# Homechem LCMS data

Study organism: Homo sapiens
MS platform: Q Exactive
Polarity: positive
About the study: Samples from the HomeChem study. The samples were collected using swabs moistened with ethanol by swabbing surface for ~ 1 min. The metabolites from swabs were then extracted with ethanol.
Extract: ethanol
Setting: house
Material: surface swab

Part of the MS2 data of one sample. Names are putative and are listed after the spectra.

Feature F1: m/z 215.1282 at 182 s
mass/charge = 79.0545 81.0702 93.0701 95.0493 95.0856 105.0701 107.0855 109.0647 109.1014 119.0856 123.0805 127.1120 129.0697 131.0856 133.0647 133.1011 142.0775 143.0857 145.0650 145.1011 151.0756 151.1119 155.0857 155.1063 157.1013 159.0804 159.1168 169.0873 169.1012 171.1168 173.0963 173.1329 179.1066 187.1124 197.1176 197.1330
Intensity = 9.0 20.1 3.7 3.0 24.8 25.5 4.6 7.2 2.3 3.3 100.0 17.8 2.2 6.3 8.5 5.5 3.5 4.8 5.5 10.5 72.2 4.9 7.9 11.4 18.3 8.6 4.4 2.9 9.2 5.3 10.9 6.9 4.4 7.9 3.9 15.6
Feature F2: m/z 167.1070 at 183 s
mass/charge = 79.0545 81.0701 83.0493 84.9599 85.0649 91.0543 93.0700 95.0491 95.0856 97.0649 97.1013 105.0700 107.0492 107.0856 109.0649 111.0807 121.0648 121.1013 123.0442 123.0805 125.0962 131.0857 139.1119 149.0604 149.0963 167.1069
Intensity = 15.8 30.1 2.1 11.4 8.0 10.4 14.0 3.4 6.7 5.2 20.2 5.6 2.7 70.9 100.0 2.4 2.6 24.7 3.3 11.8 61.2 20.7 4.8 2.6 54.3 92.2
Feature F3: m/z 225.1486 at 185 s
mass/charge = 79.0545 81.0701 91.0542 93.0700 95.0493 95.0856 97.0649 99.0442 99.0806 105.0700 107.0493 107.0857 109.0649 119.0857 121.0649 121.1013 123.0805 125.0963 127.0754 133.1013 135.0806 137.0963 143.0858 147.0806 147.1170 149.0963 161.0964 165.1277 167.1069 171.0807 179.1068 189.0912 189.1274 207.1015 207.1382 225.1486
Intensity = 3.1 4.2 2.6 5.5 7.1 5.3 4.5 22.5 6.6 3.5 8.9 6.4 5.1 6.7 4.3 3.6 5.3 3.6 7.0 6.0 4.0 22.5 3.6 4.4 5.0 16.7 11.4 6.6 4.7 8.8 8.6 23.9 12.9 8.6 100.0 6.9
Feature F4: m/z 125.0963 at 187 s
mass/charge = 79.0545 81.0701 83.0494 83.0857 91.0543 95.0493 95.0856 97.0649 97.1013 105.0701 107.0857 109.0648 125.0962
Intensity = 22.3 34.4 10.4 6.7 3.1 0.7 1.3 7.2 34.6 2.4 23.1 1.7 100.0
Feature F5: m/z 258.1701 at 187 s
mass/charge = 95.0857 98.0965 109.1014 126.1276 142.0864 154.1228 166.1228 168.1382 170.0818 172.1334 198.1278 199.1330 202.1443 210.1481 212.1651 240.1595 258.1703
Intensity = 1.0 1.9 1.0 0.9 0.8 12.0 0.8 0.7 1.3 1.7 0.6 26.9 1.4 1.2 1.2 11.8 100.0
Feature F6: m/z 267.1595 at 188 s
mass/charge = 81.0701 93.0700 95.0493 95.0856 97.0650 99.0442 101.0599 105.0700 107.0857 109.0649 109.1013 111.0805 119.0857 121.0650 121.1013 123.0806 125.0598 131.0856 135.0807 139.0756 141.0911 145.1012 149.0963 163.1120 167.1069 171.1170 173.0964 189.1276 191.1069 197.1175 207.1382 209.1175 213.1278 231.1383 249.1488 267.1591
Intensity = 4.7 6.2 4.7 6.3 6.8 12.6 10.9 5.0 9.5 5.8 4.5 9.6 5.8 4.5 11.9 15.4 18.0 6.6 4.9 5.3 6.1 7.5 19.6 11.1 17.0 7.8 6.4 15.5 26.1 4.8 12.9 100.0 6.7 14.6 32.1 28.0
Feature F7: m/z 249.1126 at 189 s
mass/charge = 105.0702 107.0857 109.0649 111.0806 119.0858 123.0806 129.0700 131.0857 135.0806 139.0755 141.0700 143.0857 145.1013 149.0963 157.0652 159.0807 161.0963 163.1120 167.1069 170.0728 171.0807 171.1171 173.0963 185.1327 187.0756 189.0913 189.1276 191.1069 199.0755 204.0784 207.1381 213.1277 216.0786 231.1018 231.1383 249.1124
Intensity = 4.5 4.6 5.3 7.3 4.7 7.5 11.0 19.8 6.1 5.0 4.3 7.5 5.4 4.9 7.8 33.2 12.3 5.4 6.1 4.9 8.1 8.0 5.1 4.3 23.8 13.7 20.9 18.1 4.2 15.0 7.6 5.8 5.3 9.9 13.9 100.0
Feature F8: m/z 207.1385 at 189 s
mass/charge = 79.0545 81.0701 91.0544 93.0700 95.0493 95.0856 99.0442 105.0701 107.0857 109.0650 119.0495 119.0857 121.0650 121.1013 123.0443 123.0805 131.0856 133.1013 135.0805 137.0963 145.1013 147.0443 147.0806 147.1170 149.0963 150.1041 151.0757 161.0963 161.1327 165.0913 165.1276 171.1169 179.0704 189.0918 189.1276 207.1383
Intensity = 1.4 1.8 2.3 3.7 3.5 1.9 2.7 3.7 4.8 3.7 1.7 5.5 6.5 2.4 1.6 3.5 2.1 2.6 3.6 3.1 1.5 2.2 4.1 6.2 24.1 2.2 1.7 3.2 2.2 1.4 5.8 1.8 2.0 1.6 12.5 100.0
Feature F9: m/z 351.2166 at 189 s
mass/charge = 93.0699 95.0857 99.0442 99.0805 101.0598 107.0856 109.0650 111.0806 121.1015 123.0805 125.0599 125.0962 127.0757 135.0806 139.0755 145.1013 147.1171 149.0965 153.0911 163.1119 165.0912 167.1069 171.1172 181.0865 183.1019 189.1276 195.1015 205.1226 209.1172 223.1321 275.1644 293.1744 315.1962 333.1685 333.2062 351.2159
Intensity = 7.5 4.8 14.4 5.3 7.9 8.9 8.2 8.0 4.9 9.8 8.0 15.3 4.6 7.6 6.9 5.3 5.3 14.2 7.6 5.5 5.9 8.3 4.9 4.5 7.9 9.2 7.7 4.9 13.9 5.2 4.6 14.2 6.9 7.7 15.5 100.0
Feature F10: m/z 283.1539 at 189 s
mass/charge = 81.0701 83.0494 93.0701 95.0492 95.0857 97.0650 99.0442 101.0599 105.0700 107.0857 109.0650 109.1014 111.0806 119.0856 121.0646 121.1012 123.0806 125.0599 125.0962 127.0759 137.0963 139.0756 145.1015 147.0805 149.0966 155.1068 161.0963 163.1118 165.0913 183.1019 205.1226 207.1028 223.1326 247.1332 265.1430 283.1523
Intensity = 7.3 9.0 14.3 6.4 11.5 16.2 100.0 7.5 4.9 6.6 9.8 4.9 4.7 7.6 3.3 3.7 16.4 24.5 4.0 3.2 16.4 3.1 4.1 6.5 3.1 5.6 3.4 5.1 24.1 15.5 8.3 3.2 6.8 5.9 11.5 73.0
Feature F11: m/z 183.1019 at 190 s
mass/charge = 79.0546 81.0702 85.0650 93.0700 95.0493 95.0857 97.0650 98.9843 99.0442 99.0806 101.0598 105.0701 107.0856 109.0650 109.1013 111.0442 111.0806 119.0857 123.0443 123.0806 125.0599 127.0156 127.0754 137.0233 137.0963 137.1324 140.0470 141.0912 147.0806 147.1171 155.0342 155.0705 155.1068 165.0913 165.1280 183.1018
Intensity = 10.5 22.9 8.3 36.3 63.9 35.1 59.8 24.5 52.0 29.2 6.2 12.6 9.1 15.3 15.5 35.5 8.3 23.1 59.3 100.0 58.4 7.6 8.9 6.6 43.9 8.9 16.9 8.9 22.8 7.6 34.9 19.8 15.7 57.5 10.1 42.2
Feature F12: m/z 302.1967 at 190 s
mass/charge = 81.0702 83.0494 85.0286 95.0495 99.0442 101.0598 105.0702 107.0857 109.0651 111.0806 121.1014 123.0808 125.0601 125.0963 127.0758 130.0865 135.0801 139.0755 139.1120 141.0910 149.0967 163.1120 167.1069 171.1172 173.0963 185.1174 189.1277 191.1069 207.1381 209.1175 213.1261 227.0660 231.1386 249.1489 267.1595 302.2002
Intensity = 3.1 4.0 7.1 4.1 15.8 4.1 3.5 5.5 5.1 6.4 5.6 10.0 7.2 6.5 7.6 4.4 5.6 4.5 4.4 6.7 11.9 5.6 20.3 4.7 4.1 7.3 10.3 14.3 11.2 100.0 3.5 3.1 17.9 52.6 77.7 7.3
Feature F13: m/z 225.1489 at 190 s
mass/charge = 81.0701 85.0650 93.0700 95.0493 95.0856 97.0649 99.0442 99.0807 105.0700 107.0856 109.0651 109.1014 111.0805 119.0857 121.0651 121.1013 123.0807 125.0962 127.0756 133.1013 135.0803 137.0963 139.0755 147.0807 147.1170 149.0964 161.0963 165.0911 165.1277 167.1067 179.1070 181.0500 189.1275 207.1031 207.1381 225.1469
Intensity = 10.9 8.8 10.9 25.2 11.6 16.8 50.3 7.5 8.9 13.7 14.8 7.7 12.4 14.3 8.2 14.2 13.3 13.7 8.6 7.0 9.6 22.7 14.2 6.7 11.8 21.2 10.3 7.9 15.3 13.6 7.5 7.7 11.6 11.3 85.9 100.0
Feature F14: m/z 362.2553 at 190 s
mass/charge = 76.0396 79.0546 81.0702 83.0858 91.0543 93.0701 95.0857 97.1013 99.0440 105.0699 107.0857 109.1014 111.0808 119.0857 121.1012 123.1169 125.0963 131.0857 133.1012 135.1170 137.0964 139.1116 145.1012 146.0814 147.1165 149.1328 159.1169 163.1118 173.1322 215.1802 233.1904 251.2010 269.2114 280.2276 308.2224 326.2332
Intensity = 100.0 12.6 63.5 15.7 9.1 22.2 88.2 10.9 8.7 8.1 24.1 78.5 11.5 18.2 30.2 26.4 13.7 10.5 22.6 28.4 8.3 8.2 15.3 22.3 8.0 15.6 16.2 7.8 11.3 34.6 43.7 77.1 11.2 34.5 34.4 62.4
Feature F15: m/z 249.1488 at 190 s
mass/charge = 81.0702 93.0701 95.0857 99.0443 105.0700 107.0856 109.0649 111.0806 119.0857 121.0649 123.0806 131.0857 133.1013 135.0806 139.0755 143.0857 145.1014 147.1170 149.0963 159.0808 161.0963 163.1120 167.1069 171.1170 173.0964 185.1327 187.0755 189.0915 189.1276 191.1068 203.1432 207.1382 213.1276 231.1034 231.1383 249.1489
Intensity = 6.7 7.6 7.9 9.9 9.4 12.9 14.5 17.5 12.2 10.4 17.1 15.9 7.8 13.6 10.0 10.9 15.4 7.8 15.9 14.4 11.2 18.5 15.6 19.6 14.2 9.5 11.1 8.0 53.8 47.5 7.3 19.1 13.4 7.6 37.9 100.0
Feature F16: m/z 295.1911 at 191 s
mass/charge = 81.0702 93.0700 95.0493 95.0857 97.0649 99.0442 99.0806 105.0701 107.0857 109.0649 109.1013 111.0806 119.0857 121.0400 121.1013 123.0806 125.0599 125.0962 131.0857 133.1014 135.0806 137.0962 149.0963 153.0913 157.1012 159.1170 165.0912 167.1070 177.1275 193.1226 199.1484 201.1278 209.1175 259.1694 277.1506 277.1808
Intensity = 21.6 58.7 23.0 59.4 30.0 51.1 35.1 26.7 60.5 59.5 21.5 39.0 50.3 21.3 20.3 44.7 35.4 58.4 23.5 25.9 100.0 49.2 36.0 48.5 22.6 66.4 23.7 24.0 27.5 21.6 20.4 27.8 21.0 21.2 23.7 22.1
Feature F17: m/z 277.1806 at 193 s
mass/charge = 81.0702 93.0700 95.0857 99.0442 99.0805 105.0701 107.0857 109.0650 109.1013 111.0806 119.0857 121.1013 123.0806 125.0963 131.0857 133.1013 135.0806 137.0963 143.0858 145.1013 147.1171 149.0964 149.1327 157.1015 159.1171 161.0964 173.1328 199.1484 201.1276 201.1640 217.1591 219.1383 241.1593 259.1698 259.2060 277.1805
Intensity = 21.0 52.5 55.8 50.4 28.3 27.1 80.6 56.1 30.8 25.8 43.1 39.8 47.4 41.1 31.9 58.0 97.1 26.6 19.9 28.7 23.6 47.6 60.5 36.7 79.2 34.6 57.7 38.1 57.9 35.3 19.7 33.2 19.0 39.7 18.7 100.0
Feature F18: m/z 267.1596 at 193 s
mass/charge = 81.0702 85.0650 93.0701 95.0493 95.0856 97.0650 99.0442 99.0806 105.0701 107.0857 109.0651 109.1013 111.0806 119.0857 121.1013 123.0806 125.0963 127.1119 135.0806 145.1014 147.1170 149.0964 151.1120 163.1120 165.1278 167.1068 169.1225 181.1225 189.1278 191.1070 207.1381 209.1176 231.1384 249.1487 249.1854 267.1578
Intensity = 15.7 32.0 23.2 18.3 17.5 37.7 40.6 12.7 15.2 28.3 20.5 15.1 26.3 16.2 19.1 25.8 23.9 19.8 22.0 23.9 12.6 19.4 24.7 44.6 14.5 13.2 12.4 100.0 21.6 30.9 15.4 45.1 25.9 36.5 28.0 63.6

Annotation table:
F1 (215.1282): Ion C11H19O4+, likely [M+H]+ of C11H18O4; structure open.
Assigned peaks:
179.1066 = C11H15O2+
155.1063 = C9H15O2+
151.1119 = C10H15O+
151.0756 = C9H11O2+
145.0650 = C10H9O+
143.0857 = C11H11+
133.1011 = C10H13+
133.0647 = C9H9O+
131.0856 = C10H11+
127.1120 = C8H15O+
109.0647 = C7H9O+
107.0855 = C8H11+
105.0701 = C8H9+
95.0856 = C7H11+
81.0702 = C6H9+
79.0545 = C6H7+
F2 (167.1070): Composition C10H15O2+; not identified further.
Assigned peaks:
167.1069 = precursor
149.0963 = C10H13O+
139.1119 = C9H15O+
131.0857 = C10H11+
109.0649 = C7H9O+
107.0856 = C8H11+
105.0700 = C8H9+
97.1013 = C7H13+
97.0649 = C6H9O+
95.0856 = C7H11+
93.0700 = C7H9+
91.0543 = C7H7+
85.0649 = C5H9O+
81.0701 = C6H9+
79.0545 = C6H7+
F3 (225.1486): Composition C13H21O3+; not identified further.
Assigned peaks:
225.1486 = precursor
207.1382 = C13H19O2+
189.1274 = C13H17O+
179.1068 = C11H15O2+
167.1069 = C10H15O2+
165.1277 = C11H17O+
161.0964 = C11H13O+
149.0963 = C10H13O+
147.1170 = C11H15+
147.0806 = C10H11O+
137.0963 = C9H13O+
133.1013 = C10H13+
127.0754 = C7H11O2+
121.0649 = C8H9O+
119.0857 = C9H11+
109.0649 = C7H9O+
107.0857 = C8H11+
107.0493 = C7H7O+
99.0806 = C6H11O+
99.0442 = C5H7O2+
97.0649 = C6H9O+
95.0856 = C7H11+
95.0493 = C6H7O+
93.0700 = C7H9+
81.0701 = C6H9+
F4 (125.0963): Composition C8H13O+; not identified further.
Assigned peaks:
109.0648 = C7H9O+
107.0857 = C8H11+
97.1013 = C7H13+
97.0649 = C6H9O+
91.0543 = C7H7+
83.0857 = C6H11+
83.0494 = C5H7O+
81.0701 = C6H9+
79.0545 = C6H7+
F5 (258.1701): Composition C13H24NO4+; not identified further.
Assigned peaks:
258.1703 = precursor
240.1595 = C13H22NO3+
212.1651 = C12H22NO2+
202.1443 = C10H20NO3+
199.1330 = C11H19O3+
172.1334 = C9H18NO2+
170.0818 = C8H12NO3+
154.1228 = C9H16NO+
98.0965 = C6H12N+
F6 (267.1595): Composition C15H23O4+; not identified further.
Assigned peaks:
267.1591 = precursor
249.1488 = C15H21O3+
231.1383 = C15H19O2+
213.1278 = C15H17O+
209.1175 = C12H17O3+
207.1382 = C13H19O2+
197.1175 = C11H17O3+
191.1069 = C12H15O2+
189.1276 = C13H17O+
173.0964 = C12H13O+
171.1170 = C13H15+
167.1069 = C10H15O2+
163.1120 = C11H15O+
149.0963 = C10H13O+
145.1012 = C11H13+
141.0911 = C8H13O2+
139.0756 = C8H11O2+
131.0856 = C10H11+
125.0598 = C7H9O2+
121.0650 = C8H9O+
119.0857 = C9H11+
111.0805 = C7H11O+
109.1013 = C8H13+
109.0649 = C7H9O+
107.0857 = C8H11+
105.0700 = C8H9+
101.0599 = C5H9O2+
99.0442 = C5H7O2+
97.0650 = C6H9O+
95.0856 = C7H11+
95.0493 = C6H7O+
93.0700 = C7H9+
81.0701 = C6H9+
F7 (249.1126): Composition C14H17O4+; not identified further. (p = 1.00).
Assigned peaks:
249.1124 = precursor
231.1018 = C14H15O3+
216.0786 = C13H12O3+•
204.0784 = C12H12O3+•
199.0755 = C13H11O2+
191.1069 = C12H15O2+
189.0913 = C12H13O2+
187.0756 = C12H11O2+
173.0963 = C12H13O+
171.1171 = C13H15+
171.0807 = C12H11O+
170.0728 = C12H10O+•
167.1069 = C10H15O2+
163.1120 = C11H15O+
161.0963 = C11H13O+
159.0807 = C11H11O+
157.0652 = C11H9O+
149.0963 = C10H13O+
145.1013 = C11H13+
143.0857 = C11H11+
141.0700 = C11H9+
139.0755 = C8H11O2+
131.0857 = C10H11+
129.0700 = C10H9+
119.0858 = C9H11+
111.0806 = C7H11O+
109.0649 = C7H9O+
107.0857 = C8H11+
105.0702 = C8H9+
F8 (207.1385): Composition C13H19O2+; not identified further.
Assigned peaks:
207.1383 = precursor
189.1276 = C13H17O+
171.1169 = C13H15+
165.1276 = C11H17O+
165.0913 = C10H13O2+
161.1327 = C12H17+
161.0963 = C11H13O+
151.0757 = C9H11O2+
149.0963 = C10H13O+
147.1170 = C11H15+
147.0806 = C10H11O+
145.1013 = C11H13+
137.0963 = C9H13O+
133.1013 = C10H13+
131.0856 = C10H11+
123.0443 = C7H7O2+
121.0650 = C8H9O+
119.0857 = C9H11+
119.0495 = C8H7O+
109.0650 = C7H9O+
107.0857 = C8H11+
105.0701 = C8H9+
99.0442 = C5H7O2+
95.0856 = C7H11+
95.0493 = C6H7O+
93.0700 = C7H9+
91.0544 = C7H7+
81.0701 = C6H9+
79.0545 = C6H7+
F9 (351.2166): Composition C20H31O5+; not identified further. (p = 1.00).
Assigned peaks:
351.2159 = precursor
333.2062 = C20H29O4+
315.1962 = C20H27O3+
293.1744 = C17H25O4+
275.1644 = C17H23O3+
209.1172 = C12H17O3+
205.1226 = C13H17O2+
195.1015 = C11H15O3+
189.1276 = C13H17O+
183.1019 = C10H15O3+
181.0865 = C10H13O3+
171.1172 = C13H15+
167.1069 = C10H15O2+
165.0912 = C10H13O2+
163.1119 = C11H15O+
153.0911 = C9H13O2+
149.0965 = C10H13O+
147.1171 = C11H15+
145.1013 = C11H13+
139.0755 = C8H11O2+
127.0757 = C7H11O2+
125.0599 = C7H9O2+
111.0806 = C7H11O+
109.0650 = C7H9O+
107.0856 = C8H11+
101.0598 = C5H9O2+
99.0805 = C6H11O+
99.0442 = C5H7O2+
95.0857 = C7H11+
93.0699 = C7H9+
F10 (283.1539): Unassigned.
F11 (183.1019): Composition C10H15O3+; not identified further.
Assigned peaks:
183.1018 = precursor
165.0913 = C10H13O2+
155.1068 = C9H15O2+
155.0705 = C8H11O3+
147.0806 = C10H11O+
141.0912 = C8H13O2+
140.0470 = C7H8O3+•
137.0963 = C9H13O+
127.0754 = C7H11O2+
125.0599 = C7H9O2+
123.0443 = C7H7O2+
119.0857 = C9H11+
111.0806 = C7H11O+
111.0442 = C6H7O2+
109.1013 = C8H13+
109.0650 = C7H9O+
107.0856 = C8H11+
105.0701 = C8H9+
101.0598 = C5H9O2+
99.0806 = C6H11O+
99.0442 = C5H7O2+
97.0650 = C6H9O+
95.0857 = C7H11+
95.0493 = C6H7O+
93.0700 = C7H9+
85.0650 = C5H9O+
81.0702 = C6H9+
79.0546 = C6H7+
F12 (302.1967): Composition C15H28NO5+; not identified further. (p = 1.00).
Assigned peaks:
302.2002 = precursor
267.1595 = C15H23O4+
249.1489 = C15H21O3+
231.1386 = C15H19O2+
209.1175 = C12H17O3+
207.1381 = C13H19O2+
191.1069 = C12H15O2+
189.1277 = C13H17O+
185.1174 = C10H17O3+
173.0963 = C12H13O+
171.1172 = C13H15+
167.1069 = C10H15O2+
163.1120 = C11H15O+
149.0967 = C10H13O+
141.0910 = C8H13O2+
139.1120 = C9H15O+
139.0755 = C8H11O2+
127.0758 = C7H11O2+
125.0601 = C7H9O2+
111.0806 = C7H11O+
109.0651 = C7H9O+
107.0857 = C8H11+
101.0598 = C5H9O2+
99.0442 = C5H7O2+
95.0495 = C6H7O+
85.0286 = C4H5O2+
F13 (225.1489): No annotation.
F14 (362.2553): Ion C18H36NO6+, likely [M+H]+ of C18H35NO6; structure open. (p = 0.99).
Assigned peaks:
326.2332 = C18H32NO4+
308.2224 = C18H30NO3+
280.2276 = C17H30NO2+
269.2114 = C16H29O3+
251.2010 = C16H27O2+
233.1904 = C16H25O+
215.1802 = C16H23+
173.1322 = C13H17+
163.1118 = C11H15O+
159.1169 = C12H15+
149.1328 = C11H17+
147.1165 = C11H15+
146.0814 = C6H12NO3+
145.1012 = C11H13+
139.1116 = C9H15O+
137.0964 = C9H13O+
135.1170 = C10H15+
133.1012 = C10H13+
131.0857 = C10H11+
123.1169 = C9H15+
119.0857 = C9H11+
111.0808 = C7H11O+
109.1014 = C8H13+
107.0857 = C8H11+
105.0699 = C8H9+
99.0440 = C5H7O2+
97.1013 = C7H13+
95.0857 = C7H11+
93.0701 = C7H9+
91.0543 = C7H7+
83.0858 = C6H11+
81.0702 = C6H9+
79.0546 = C6H7+
76.0396 = C2H6NO2+
Structure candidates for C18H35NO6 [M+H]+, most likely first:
O=C(O)CNC(=O)CCCCCCCC(O)C(O)CCCCCCO (in silico) 16%
something else 84%
F15 (249.1488): Composition C15H21O3+; not identified further.
Assigned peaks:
249.1489 = precursor
231.1383 = C15H19O2+
213.1276 = C15H17O+
207.1382 = C13H19O2+
203.1432 = C14H19O+
191.1068 = C12H15O2+
189.1276 = C13H17O+
189.0915 = C12H13O2+
187.0755 = C12H11O2+
185.1327 = C14H17+
173.0964 = C12H13O+
171.1170 = C13H15+
167.1069 = C10H15O2+
163.1120 = C11H15O+
161.0963 = C11H13O+
159.0808 = C11H11O+
149.0963 = C10H13O+
147.1170 = C11H15+
145.1014 = C11H13+
143.0857 = C11H11+
139.0755 = C8H11O2+
133.1013 = C10H13+
131.0857 = C10H11+
121.0649 = C8H9O+
119.0857 = C9H11+
111.0806 = C7H11O+
109.0649 = C7H9O+
107.0856 = C8H11+
105.0700 = C8H9+
99.0443 = C5H7O2+
95.0857 = C7H11+
93.0701 = C7H9+
81.0702 = C6H9+
F16 (295.1911): Ion C17H27O4+, likely [M+H]+ of C17H26O4; structure open.
Assigned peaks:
277.1808 = C17H25O3+
259.1694 = C17H23O2+
209.1175 = C12H17O3+
201.1278 = C14H17O+
199.1484 = C15H19+
193.1226 = C12H17O2+
177.1275 = C12H17O+
167.1070 = C10H15O2+
165.0912 = C10H13O2+
159.1170 = C12H15+
157.1012 = C12H13+
153.0913 = C9H13O2+
149.0963 = C10H13O+
137.0962 = C9H13O+
133.1014 = C10H13+
131.0857 = C10H11+
125.0599 = C7H9O2+
119.0857 = C9H11+
111.0806 = C7H11O+
109.1013 = C8H13+
109.0649 = C7H9O+
107.0857 = C8H11+
105.0701 = C8H9+
99.0806 = C6H11O+
99.0442 = C5H7O2+
97.0649 = C6H9O+
95.0857 = C7H11+
95.0493 = C6H7O+
93.0700 = C7H9+
81.0702 = C6H9+
F17 (277.1806): Composition C17H25O3+; not identified further. (p = 1.00).
Assigned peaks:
277.1805 = precursor
259.1698 = C17H23O2+
241.1593 = C17H21O+
219.1383 = C14H19O2+
217.1591 = C15H21O+
201.1640 = C15H21+
201.1276 = C14H17O+
199.1484 = C15H19+
173.1328 = C13H17+
161.0964 = C11H13O+
159.1171 = C12H15+
157.1015 = C12H13+
149.1327 = C11H17+
149.0964 = C10H13O+
147.1171 = C11H15+
145.1013 = C11H13+
143.0858 = C11H11+
137.0963 = C9H13O+
133.1013 = C10H13+
131.0857 = C10H11+
119.0857 = C9H11+
111.0806 = C7H11O+
109.1013 = C8H13+
109.0650 = C7H9O+
107.0857 = C8H11+
105.0701 = C8H9+
99.0805 = C6H11O+
99.0442 = C5H7O2+
95.0857 = C7H11+
93.0700 = C7H9+
81.0702 = C6H9+
F18 (267.1596): No annotation.
